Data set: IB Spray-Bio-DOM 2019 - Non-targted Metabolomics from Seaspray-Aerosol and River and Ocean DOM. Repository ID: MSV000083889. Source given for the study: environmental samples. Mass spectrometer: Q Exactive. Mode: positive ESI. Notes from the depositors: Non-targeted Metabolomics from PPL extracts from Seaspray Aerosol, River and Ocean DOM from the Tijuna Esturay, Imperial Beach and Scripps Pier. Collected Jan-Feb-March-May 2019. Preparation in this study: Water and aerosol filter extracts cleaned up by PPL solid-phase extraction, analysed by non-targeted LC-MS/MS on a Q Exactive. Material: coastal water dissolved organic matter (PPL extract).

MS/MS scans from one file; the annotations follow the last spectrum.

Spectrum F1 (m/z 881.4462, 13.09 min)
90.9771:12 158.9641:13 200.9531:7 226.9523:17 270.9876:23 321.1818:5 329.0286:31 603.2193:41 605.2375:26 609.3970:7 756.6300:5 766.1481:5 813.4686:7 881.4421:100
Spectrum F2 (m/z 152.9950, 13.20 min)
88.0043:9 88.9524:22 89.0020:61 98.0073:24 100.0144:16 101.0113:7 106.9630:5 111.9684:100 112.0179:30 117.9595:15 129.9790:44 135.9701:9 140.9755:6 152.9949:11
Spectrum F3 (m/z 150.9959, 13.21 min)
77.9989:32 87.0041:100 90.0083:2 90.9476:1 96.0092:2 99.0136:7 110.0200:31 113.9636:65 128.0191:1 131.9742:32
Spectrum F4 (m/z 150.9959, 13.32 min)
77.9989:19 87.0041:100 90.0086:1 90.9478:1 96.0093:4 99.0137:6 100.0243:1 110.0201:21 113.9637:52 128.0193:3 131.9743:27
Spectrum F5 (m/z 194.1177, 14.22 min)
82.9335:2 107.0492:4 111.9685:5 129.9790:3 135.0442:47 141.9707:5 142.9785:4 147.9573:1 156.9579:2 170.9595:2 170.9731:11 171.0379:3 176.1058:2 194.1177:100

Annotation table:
F1 (881.4462): Not annotated.
F2 (152.9950): Unassigned.
F3 (150.9959): No annotation.
F4 (150.9959): Unknown.
F5 (194.1177): The ion is C11H16NO2+.
Chance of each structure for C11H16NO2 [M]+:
(4-carboxyphenyl)methyl-trimethylazanium, C[N+](C)(C)Cc1ccc(C(=O)O)cc1 44%
none of these 56%
